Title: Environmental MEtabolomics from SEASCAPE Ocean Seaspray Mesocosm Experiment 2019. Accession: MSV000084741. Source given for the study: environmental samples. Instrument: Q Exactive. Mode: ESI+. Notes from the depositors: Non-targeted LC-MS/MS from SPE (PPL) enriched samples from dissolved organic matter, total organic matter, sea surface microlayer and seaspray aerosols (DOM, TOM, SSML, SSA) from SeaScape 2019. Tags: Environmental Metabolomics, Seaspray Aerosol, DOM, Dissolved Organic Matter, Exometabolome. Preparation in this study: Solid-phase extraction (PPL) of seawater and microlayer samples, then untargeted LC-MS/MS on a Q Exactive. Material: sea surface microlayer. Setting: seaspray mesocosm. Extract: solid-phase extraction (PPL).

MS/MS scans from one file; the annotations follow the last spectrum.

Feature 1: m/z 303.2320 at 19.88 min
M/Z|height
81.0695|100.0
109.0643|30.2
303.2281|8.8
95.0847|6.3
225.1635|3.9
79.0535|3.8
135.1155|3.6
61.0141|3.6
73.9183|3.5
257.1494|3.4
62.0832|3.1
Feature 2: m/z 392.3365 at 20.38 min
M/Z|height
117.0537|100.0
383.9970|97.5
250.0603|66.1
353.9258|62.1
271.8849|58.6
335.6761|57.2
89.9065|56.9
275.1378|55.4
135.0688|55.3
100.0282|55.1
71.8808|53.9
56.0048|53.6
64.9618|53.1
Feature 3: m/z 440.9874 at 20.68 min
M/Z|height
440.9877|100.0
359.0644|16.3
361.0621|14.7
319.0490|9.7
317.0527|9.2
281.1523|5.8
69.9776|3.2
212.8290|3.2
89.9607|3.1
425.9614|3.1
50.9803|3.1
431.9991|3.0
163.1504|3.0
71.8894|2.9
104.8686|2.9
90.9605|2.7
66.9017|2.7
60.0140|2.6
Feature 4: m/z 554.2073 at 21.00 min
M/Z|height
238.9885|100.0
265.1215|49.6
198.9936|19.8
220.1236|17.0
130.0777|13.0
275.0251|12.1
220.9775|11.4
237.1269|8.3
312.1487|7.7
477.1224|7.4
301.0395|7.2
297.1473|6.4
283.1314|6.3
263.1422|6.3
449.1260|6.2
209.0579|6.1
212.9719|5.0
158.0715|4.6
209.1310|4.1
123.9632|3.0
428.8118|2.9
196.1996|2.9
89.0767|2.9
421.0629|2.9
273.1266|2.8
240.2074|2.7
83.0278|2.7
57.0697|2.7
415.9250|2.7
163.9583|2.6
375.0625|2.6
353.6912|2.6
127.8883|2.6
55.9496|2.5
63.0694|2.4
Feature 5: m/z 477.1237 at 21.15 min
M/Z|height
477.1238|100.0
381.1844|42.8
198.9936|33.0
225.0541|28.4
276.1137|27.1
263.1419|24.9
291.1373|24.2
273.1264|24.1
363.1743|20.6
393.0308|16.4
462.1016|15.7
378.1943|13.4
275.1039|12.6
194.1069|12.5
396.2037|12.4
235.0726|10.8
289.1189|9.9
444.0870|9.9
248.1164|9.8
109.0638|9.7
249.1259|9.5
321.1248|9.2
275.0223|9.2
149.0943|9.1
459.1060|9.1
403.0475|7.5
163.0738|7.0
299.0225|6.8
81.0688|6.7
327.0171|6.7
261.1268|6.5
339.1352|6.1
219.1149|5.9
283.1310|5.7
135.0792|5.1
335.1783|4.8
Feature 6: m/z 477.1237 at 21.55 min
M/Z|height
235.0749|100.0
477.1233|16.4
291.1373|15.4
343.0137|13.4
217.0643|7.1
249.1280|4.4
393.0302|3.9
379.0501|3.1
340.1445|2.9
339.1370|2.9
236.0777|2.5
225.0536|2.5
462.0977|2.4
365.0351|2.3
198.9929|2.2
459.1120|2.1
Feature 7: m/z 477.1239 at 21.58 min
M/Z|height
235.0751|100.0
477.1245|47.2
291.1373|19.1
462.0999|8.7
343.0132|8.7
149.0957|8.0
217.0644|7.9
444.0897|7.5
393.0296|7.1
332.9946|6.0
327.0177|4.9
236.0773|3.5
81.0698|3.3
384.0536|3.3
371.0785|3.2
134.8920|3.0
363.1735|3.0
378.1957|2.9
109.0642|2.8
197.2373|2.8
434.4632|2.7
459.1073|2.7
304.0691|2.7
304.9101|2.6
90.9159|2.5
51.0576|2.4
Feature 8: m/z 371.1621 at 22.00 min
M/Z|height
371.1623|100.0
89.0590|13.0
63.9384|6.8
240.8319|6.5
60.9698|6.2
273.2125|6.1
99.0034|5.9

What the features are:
1 (303.2320): Peaks explained: 109.0643 C7H9O+, 95.0847 C7H11+, 81.0695 C6H9+. Composition C20H31O2+; not identified further.
2 (392.3365): Unknown.
3 (440.9874): No annotation.
4 (554.2073): No annotation.
5 (477.1237): No confident match or formula.
6 (477.1237): No confident match or formula.
7 (477.1239): No annotation.
8 (371.1621): Unknown.
